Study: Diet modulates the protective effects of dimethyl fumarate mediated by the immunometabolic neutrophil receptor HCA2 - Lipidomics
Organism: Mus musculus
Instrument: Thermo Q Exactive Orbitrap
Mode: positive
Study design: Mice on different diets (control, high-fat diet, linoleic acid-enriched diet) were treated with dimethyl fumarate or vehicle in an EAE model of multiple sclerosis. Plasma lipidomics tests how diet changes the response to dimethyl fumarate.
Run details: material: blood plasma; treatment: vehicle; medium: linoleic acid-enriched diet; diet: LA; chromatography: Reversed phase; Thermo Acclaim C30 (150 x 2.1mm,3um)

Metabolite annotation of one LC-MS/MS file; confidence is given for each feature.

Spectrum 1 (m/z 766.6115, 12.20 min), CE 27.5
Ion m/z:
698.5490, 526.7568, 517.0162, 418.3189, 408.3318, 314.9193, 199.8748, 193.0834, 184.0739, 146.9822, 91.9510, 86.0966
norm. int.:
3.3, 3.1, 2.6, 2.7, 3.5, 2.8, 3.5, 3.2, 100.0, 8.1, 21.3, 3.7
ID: No annotation.

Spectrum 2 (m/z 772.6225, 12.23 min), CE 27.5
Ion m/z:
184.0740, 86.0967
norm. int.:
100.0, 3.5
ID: ether phosphatidylcholine; PC O-36:2; C44H86NO7P; [M+H]+.
Peaks: 184.0740 C5H15NO4P+

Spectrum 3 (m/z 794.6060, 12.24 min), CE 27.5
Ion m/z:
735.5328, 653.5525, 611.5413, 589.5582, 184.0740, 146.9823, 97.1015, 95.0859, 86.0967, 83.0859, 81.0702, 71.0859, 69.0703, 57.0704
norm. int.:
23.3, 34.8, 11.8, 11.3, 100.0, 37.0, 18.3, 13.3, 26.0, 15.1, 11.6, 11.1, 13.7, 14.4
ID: The ion is C44H86NNaO7P+. Class: Glycerophospholipids. Another ion of the same compound would help confirm this. Estimated probability 0.96.
Peaks: 57.0704 C4H9+ | 69.0703 C5H9+ | 71.0859 C5H11+ | 81.0702 C6H9+ | 83.0859 C6H11+ | 86.0967 C5H12N+ | 95.0859 C7H11+ | 97.1015 C7H13+ | 146.9823 C2H5NaO4P+ | 735.5328 C41H77NaO7P+ (C3H9N lost)

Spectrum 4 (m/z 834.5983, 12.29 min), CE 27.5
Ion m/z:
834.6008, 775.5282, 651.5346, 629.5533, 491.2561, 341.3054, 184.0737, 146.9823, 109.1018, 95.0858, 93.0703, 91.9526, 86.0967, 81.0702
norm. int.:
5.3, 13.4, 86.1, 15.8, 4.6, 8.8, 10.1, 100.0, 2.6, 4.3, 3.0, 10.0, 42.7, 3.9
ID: The ion is C46H86NNaO8P+. Class: Glycerophospholipids. Estimated probability 0.90.
Peaks: 86.0967 C5H12N+ | 95.0858 C7H11+ | 146.9823 C2H5NaO4P+ | 341.3054 C21H41O3+ | 491.2561 C25H41NaO6P+ | 775.5282 C43H77NaO8P+ (C3H9N lost) | 834.6008 C46H86NNaO8P+ precursor

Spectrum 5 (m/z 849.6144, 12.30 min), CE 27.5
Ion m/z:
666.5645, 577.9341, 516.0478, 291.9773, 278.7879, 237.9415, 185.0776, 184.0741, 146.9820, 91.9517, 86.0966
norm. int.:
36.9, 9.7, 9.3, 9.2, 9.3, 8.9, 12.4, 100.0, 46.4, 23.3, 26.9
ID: The ion is C46H87N2NaO8P+. Another ion of the same compound would help confirm this. Estimated probability 0.92.
Peaks: 86.0966 C5H12N+
